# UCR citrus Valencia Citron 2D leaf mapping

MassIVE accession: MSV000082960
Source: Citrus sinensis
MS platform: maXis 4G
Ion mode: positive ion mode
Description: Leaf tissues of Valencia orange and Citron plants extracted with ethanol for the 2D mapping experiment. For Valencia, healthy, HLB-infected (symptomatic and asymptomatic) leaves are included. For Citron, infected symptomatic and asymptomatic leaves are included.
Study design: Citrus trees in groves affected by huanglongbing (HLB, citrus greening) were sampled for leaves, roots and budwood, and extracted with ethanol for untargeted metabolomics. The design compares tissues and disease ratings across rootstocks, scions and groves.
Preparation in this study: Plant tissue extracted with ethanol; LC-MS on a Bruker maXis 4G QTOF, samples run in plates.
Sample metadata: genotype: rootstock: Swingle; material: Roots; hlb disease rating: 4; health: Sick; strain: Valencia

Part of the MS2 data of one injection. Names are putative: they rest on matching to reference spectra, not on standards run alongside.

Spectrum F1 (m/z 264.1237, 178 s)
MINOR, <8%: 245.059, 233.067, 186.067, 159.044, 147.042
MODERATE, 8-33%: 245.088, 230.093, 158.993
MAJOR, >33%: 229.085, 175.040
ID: Composition C14H18NO4+; not identified further. Estimated probability 0.97.
Peak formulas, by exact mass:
230.093 = C14H14O3+•
229.085 = C14H13O3+ (H2O + NH3 lost)
175.040 = C10H7O3+ (C4H11NO lost)
159.044 = C10H7O2+

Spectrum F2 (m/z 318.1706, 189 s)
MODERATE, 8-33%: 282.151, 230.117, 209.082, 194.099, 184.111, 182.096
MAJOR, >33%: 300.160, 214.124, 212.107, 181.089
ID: Composition C18H24NO4+; not identified further. Estimated probability 0.98.
Peak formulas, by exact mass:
300.160 = C18H22NO3+ (H2O lost)
214.124 = C14H16NO+
212.107 = C14H14NO+
209.082 = C11H13O4+
182.096 = C13H12N+
181.089 = C13H11N+•

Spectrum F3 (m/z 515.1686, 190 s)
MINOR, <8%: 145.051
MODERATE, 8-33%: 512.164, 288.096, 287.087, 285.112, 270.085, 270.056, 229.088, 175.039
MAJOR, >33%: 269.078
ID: Composition C28H28NaO8+; not identified further. Estimated probability 0.98.
Peak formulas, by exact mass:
285.112 = C17H17O4+
269.078 = C14H14NaO4+
175.039 = C10H7O3+

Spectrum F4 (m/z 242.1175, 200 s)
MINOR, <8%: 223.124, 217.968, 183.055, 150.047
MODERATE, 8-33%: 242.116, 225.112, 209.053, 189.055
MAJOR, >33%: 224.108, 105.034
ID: C15H16NO2+; most likely C15H15NO2 as [M+H]+. No structure assigned. Estimated probability 0.91.
Peak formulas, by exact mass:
242.116 = precursor
224.108 = C15H14NO+ (H2O lost)
105.034 = C7H5O+
Structure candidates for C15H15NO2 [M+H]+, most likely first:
Benzamide, N-[(2S)-2-hydroxy-2-phenylethyl]-, O=C(NCC(O)c1ccccc1)c1ccccc1 0.48
not listed 0.52

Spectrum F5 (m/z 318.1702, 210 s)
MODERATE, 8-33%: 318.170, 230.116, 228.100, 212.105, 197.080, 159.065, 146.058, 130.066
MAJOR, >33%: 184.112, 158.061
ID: Composition C18H24NO4+; not identified further. Estimated probability 1.00.
Peak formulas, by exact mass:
318.170 = precursor
212.105 = C11H16O4+•
197.080 = C10H13O4+
184.112 = C13H14N+
158.061 = C10H8NO+
130.066 = C9H8N+

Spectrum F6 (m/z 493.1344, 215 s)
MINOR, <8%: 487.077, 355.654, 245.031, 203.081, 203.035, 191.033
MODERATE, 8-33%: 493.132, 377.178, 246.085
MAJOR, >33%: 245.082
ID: Composition C23H25O12+; not identified further. Estimated probability 0.90.
Peak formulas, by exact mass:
493.132 = precursor
245.082 = C14H13O4+
203.035 = C11H7O4+
191.033 = C10H7O4+

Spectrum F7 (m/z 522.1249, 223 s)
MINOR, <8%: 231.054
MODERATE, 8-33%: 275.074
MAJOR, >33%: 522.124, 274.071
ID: Not annotated.

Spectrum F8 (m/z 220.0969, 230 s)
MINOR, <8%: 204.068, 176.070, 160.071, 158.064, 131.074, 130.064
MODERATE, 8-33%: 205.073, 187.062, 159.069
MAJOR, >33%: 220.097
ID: Composition C12H14NO3+; not identified further. Estimated probability 1.00.
Peak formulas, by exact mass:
220.097 = precursor
205.073 = C11H11NO3+•
187.062 = C11H9NO2+•
176.070 = C10H10NO2+ (C2H4O lost)
159.069 = C10H9NO+•

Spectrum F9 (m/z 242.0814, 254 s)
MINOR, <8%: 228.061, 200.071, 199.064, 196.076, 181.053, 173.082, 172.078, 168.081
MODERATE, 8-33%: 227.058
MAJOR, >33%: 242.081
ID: C14H12NO3+; most likely C14H11NO3 as [M+H]+. No structure assigned. Likely class: Quinolines and derivatives. Estimated probability 1.00.
Peak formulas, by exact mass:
242.081 = precursor
227.058 = C13H9NO3+•
200.071 = C12H10NO2+ (C2H2O lost)
196.076 = C13H10NO+ (CH2O2 lost)
168.081 = C12H10N+ (C2H2O3 lost)
Structure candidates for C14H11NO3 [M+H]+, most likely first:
1,3-dihydroxy-N-methylacridone, Cn1c2ccccc2c(=O)c2c(O)cc(O)cc21 0.49
3,8-dihydroxy-5-methylphenanthridin-6-one, Cn1c(=O)c2cc(O)ccc2c2ccc(O)cc21 0.06
1,3-dihydroxy-8-methyl-10H-acridin-9-one, Cc1cccc2[nH]c3cc(O)cc(O)c3c(=O)c12 0.05
not listed 0.40

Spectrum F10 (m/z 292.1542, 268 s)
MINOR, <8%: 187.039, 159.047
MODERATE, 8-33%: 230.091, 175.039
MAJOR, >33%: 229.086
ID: C16H22NO4+; most likely C16H18O4 as [M+NH4]+. No structure assigned. Likely class: Coumarins and derivatives. Estimated probability 0.97.
Peak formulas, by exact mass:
229.086 = C14H13O3+ (C2H9NO lost)
175.039 = C10H7O3+

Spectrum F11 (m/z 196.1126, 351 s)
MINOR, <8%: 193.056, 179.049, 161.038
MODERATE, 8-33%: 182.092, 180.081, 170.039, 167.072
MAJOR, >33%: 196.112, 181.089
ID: Composition C14H14N+; not identified further. Possibly formed in the source. Estimated probability 0.98.
Peak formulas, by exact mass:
196.112 = precursor
181.089 = C13H11N+•
180.081 = C13H10N+ (CH4 lost)

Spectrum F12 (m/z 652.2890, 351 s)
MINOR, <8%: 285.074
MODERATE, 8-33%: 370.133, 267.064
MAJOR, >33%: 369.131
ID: Unassigned.

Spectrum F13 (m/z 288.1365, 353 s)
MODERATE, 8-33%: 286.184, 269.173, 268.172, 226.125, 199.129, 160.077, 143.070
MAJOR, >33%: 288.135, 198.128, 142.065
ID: Composition C18H19NNaO+; not identified further. Another ion of the same compound would help confirm this. Estimated probability 0.94.
Peak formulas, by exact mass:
288.135 = precursor
198.128 = C14H16N+ (C4H3NaO lost)
142.065 = C10H8N+

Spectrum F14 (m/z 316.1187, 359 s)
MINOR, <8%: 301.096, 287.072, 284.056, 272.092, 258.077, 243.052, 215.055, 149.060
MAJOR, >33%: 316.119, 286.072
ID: C17H18NO5+; most likely C17H17NO5 as [M+H]+. No structure assigned. Likely class: Quinolines and derivatives. Estimated probability 0.99.
Peak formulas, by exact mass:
316.119 = precursor
301.096 = C16H15NO5+•
286.072 = C15H12NO5+ (C2H6 lost)
272.092 = C15H14NO4+ (C2H4O lost)
258.077 = C14H12NO4+ (C3H6O lost)
149.060 = C9H9O2+

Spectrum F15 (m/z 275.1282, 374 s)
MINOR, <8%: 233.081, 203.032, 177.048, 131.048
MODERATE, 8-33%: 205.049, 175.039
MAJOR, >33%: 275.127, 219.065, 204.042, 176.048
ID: [M+H]+ of C16H18O4. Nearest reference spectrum O-Methylcedrelopsin, c1(CC=C(C)C)c(OC)c(OC)cc2ccc(=O)oc12; the fit is partial, so an isomer is as likely. Compound class: Phenylpropanoids and polyketides / Coumarins and derivatives.
Peak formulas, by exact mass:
275.127 = precursor
233.081 = C13H13O4+ (C3H6 lost)
219.065 = C12H11O4+ (C4H8 lost)
205.049 = C11H9O4+ (C5H10 lost)
204.042 = C11H8O4+•
176.048 = C10H8O3+•
175.039 = C10H7O3+

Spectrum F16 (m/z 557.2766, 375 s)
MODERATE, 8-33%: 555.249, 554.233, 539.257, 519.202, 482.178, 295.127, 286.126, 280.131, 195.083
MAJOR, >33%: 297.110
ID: Not annotated.

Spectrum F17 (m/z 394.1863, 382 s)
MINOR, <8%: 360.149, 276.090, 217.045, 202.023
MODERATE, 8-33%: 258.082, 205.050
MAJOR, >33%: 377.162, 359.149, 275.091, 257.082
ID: C20H28NO7+; most likely C20H24O7 as [M+NH4]+. No structure assigned. Likely class: Coumarins and derivatives. Estimated probability 0.97.
Peak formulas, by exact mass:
359.149 = C20H23O6+ (H2O + NH3 lost)
275.091 = C15H15O5+
205.050 = C11H9O4+
Structure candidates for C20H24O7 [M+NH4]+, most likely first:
Grandmarin isovalerate, COc1cc2c(c3oc(=O)ccc13)C(O)C(OC(=O)CC(C)C)C(C)(C)O2 0.06
COc1ccc2ccc(=O)oc2c1C1OC1C(C)(O)COC(=O)CC(C)C 0.04
not listed 0.90

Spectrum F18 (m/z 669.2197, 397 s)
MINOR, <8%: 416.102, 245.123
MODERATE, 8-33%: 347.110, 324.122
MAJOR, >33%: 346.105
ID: Composition C38H34N2NaO8+; not identified further. Estimated probability 0.94.
Peak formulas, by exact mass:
346.105 = C19H17NNaO4+

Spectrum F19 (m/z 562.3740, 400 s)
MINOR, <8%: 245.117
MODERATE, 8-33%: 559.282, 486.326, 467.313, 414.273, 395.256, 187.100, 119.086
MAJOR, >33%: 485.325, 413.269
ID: C32H52NO7+; most likely C32H48O7 as [M+NH4]+. No structure assigned. Estimated probability 0.93.
Peak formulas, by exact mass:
485.325 = C30H45O5+ (C2H7NO2 lost)
413.269 = C26H37O4+
245.117 = C15H17O3+
187.100 = C12H13NO+•
119.086 = C9H11+

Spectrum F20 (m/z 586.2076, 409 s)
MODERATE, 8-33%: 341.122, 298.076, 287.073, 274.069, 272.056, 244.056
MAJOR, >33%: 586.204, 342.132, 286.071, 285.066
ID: C33H32NO9+; most likely C33H31NO9 as [M+H]+. No structure assigned. Likely class: Quinolines and derivatives. Estimated probability 0.90.
Peak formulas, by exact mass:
586.204 = precursor
342.132 = C16H22O8+•
341.122 = C26H15N+•
286.071 = C15H12NO5+
274.069 = C11H14O8+•
272.056 = C14H10NO5+

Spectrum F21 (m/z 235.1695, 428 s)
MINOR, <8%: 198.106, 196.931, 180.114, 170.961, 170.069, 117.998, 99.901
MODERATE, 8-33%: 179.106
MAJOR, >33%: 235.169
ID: Composition C15H23O2+; not identified further. Estimated probability 0.91.
Peak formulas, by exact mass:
235.169 = precursor
179.106 = C11H15O2+ (C4H8 lost)

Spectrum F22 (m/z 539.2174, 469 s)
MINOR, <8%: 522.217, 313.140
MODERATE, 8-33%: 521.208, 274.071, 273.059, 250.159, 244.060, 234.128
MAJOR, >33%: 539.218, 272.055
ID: Level 4: C25H27FN8O5 | [M+H]+.
Peak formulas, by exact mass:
539.218 = precursor
521.208 = C25H26FN8O4+ (H2O lost)
250.159 = C18H20N+
234.128 = C17H16N+

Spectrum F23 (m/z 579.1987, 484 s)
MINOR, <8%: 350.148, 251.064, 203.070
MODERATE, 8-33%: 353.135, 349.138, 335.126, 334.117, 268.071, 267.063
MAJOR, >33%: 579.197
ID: C33H32NaO8+; most likely C33H32O8 as [M+Na]+. No structure assigned. Estimated probability 0.90.
Peak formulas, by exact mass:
353.135 = C19H22NaO5+
335.126 = C19H20NaO4+
334.117 = C19H19NaO4+•
268.071 = C14H13NaO4+•
267.063 = C14H12NaO4+
203.070 = C12H11O3+
Structure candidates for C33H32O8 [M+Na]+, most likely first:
C=CC(C)(C)c1c2c(c(OC3c4c(ccc5ccc(=O)oc45)OC(C)(C)C3O)c3ccc(=O)oc13)C=CC(C)(C)O2 0.09
C=CC(C)(C)c1c2c(cc3ccc(=O)oc13)C(OC1c3c(ccc4ccc(=O)oc34)OC(C)(C)C1O)=CC(C)(C)O2 0.03
not listed 0.88

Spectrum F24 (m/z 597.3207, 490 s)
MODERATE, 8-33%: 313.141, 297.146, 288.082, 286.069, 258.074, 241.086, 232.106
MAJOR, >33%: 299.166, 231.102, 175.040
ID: Composition C38H45O6+; not identified further. Estimated probability 0.97.
Peak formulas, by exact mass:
299.166 = C19H23O3+
241.086 = C15H13O3+
231.102 = C14H15O3+
175.040 = C10H7O3+

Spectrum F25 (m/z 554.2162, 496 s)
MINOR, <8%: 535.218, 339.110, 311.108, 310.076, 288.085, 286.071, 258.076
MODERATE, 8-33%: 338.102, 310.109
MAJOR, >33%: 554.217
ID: Formula C26H28FN7O6 ([M+H]+), rings plus double bonds: 16. No structure assigned.
Peak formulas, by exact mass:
554.217 = precursor
535.218 = C26H29N7O6+•
310.076 = C17H11FN2O3+•

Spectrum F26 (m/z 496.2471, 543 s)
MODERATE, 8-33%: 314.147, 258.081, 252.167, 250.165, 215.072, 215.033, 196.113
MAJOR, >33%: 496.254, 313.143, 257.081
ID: Not annotated.

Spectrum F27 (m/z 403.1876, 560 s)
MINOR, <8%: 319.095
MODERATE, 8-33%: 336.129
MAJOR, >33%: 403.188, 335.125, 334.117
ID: C24H28NaO4+; most likely C24H28O4 as [M+Na]+. No structure assigned. Estimated probability 0.98.
Peak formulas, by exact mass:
403.188 = precursor
335.125 = C19H20NaO4+ (C5H8 lost)
334.117 = C19H19NaO4+•
319.095 = C18H16NaO4+ (C6H12 lost)
Structure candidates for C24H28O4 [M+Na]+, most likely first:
Ponfolin, C=CC(C)(C)Oc1c2c(c(C(C)(C)C=C)c3oc(=O)ccc13)OC(C)(C)C=C2 0.26
Clausarin, C=CC(C)(C)c1cc2c(O)c3c(c(C(C)(C)C=C)c2oc1=O)OC(C)(C)C=C3 0.04
not listed 0.70

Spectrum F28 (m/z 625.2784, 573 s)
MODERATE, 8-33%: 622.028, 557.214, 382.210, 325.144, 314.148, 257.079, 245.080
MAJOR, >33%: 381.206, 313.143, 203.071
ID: Composition C38H41O8+; not identified further. Likely class: Coumarins and derivatives. Estimated probability 1.00.
Peak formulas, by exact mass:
381.206 = C24H29O4+
325.144 = C20H21O4+
313.143 = C19H21O4+
245.080 = C14H13O4+
203.071 = C12H11O3+
